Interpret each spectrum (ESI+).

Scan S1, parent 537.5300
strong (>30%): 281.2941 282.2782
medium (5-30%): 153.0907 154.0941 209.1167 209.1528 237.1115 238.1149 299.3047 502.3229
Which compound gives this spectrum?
Unknown. It comes off at 660 s.

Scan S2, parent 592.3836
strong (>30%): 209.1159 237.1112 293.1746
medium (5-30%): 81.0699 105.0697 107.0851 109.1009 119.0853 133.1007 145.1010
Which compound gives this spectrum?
C33H54NO8+; most likely C33H50O8 as [M+NH4]+. No structure assigned. It comes off at 662 s.
Peak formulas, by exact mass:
  m/z 81.0699 C6H9+
  m/z 105.0697 C8H9+
  m/z 107.0851 C8H11+
  m/z 109.1009 C8H13+
  m/z 119.0853 C9H11+
  m/z 209.1159 C12H17O3+
  m/z 237.1112 C13H17O4+
  m/z 293.1746 C17H25O4+

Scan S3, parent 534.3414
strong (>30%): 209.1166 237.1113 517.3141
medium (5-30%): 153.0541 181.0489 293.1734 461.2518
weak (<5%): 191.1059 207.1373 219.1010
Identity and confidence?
C30H48NO7+; most likely C30H44O7 as [M+NH4]+. No structure assigned. It comes off at 663 s.
Peak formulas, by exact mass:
  m/z 153.0541 C8H9O3+
  m/z 181.0489 C9H9O4+
  m/z 191.1059 C12H15O2+
  m/z 209.1166 C12H17O3+
  m/z 237.1113 C13H17O4+
  m/z 293.1734 C17H25O4+
  m/z 461.2518 C26H37O7+ loss of C4H11N
  m/z 517.3141 C30H45O7+ loss of NH3

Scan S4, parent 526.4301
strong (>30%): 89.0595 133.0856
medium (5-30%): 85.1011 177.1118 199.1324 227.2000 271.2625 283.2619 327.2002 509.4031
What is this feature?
C27H60NO8+; most likely C27H56O8 as [M+NH4]+. No structure assigned. It comes off at 664 s.
Chance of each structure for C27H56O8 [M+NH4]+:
  0.19 CCCCCCCCCCCCCOCCOCCOCCOCCOCCOCCOCCO
  0.10 CCCCCCCCCCCC(C)OCCOCCOCCOCCOCCOCCOCCO (in silico)
  0.71 not listed
Peak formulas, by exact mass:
  m/z 85.1011 C6H13+
  m/z 199.1324 C11H19O3+
  m/z 227.2000 C14H27O2+
  m/z 271.2625 C17H35O2+
  m/z 283.2619 C18H35O2+
  m/z 327.2002 C14H31O8+
  m/z 509.4031 C27H57O8+ loss of NH3

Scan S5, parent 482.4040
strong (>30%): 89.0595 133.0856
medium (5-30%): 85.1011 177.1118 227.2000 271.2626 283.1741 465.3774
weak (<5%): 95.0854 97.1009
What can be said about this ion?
C25H56NO7+; most likely C25H52O7 as [M+NH4]+. No structure assigned. It comes off at 665 s.
Chance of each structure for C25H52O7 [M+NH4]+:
  0.30 CCCCCCCCCCCCCOCCOCCOCCOCCOCCOCCO
  0.09 CC(C)CCCCCCCCCCOCCOCCOCCOCCOCCOCCO
  0.61 not listed
Peak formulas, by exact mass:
  m/z 85.1011 C6H13+
  m/z 97.1009 C7H13+
  m/z 227.2000 C14H27O2+
  m/z 283.1741 C12H27O7+
  m/z 465.3774 C25H53O7+ loss of NH3

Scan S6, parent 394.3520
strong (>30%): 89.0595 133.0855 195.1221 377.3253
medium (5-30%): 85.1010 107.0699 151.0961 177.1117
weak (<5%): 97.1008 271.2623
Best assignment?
C21H48NO5+; most likely C21H44O5 as [M+NH4]+. No structure assigned. It comes off at 666 s.
Chance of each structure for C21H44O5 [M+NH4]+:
  0.13 2-[2-[2-(2-tridecoxyethoxy)ethoxy]ethoxy]ethanol, CCCCCCCCCCCCCOCCOCCOCCOCCO
  0.06 2-[2-[2-(2-tridecan-7-yloxyethoxy)ethoxy]ethoxy]ethanol, CCCCCCC(CCCCCC)OCCOCCOCCOCCO
  0.04 CCCCCCCCCCCC(C)OCCOCCOCCOCCO (in silico)
  0.77 not listed
Peak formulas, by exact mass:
  m/z 85.1010 C6H13+
  m/z 107.0699 C4H11O3+
  m/z 151.0961 C6H15O4+
  m/z 195.1221 C8H19O5+
  m/z 377.3253 C21H45O5+ loss of NH3

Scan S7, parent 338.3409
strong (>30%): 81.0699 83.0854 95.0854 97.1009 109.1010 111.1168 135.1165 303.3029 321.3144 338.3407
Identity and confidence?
The ion is C22H44NO+. It comes off at 668 s.
Peak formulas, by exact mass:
  m/z 81.0699 C6H9+
  m/z 83.0854 C6H11+
  m/z 95.0854 C7H11+
  m/z 97.1009 C7H13+
  m/z 109.1010 C8H13+
  m/z 111.1168 C8H15+
  m/z 135.1165 C10H15+
  m/z 303.3029 C22H39+ loss of H2O + NH3
  m/z 321.3144 C22H41O+ loss of NH3
  m/z 338.3407 C22H44NO+ (precursor)

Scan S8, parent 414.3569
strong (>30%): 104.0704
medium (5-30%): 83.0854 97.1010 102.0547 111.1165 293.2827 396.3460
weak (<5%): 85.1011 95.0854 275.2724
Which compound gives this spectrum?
The ion is C24H48NO4+. It comes off at 669 s.
Peak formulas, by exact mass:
  m/z 83.0854 C6H11+
  m/z 97.1010 C7H13+
  m/z 102.0547 C4H8NO2+
  m/z 104.0704 C4H10NO2+
  m/z 111.1165 C8H15+
  m/z 293.2827 C20H37O+
  m/z 396.3460 C24H46NO3+ loss of H2O

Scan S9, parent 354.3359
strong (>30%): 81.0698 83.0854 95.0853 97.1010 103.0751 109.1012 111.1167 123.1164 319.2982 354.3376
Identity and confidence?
The ion is C22H44NO2+. It comes off at 670 s.
Peak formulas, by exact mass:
  m/z 81.0698 C6H9+
  m/z 83.0854 C6H11+
  m/z 95.0853 C7H11+
  m/z 97.1010 C7H13+
  m/z 103.0751 C5H11O2+
  m/z 109.1012 C8H13+
  m/z 111.1167 C8H15+
  m/z 123.1164 C9H15+
  m/z 319.2982 C22H39O+ loss of H2O + NH3
  m/z 354.3376 C22H44NO2+ (precursor)

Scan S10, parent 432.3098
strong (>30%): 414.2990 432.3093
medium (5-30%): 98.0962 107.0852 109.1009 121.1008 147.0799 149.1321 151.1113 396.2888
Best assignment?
The ion is C26H42NO4+. It comes off at 683 s.
Peak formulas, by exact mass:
  m/z 98.0962 C6H12N+
  m/z 107.0852 C8H11+
  m/z 109.1009 C8H13+
  m/z 147.0799 C10H11O+
  m/z 149.1321 C11H17+
  m/z 151.1113 C10H15O+
  m/z 396.2888 C26H38NO2+ loss of 2 H2O
  m/z 414.2990 C26H40NO3+ loss of H2O
  m/z 432.3093 C26H42NO4+ (precursor)

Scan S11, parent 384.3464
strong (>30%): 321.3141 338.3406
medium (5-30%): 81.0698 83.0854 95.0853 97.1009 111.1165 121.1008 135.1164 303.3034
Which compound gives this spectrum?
C23H46NO3+; most likely C23H45NO3 as [M+H]+. No structure assigned. It comes off at 686 s.
Chance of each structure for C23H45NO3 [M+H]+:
  0.14 23-amino-23-oxotricosanoic acid, NC(=O)CCCCCCCCCCCCCCCCCCCCCC(=O)O
  0.86 not listed
Peak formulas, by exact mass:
  m/z 81.0698 C6H9+
  m/z 83.0854 C6H11+
  m/z 95.0853 C7H11+
  m/z 97.1009 C7H13+
  m/z 111.1165 C8H15+
  m/z 135.1164 C10H15+
  m/z 303.3034 C22H39+ loss of CH7NO3
  m/z 321.3141 C22H41O+ loss of CH5NO2
  m/z 338.3406 C22H44NO+ loss of CH2O2

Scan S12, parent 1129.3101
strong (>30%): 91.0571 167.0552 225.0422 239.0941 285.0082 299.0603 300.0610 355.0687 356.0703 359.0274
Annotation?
Unassigned. It comes off at 687 s.
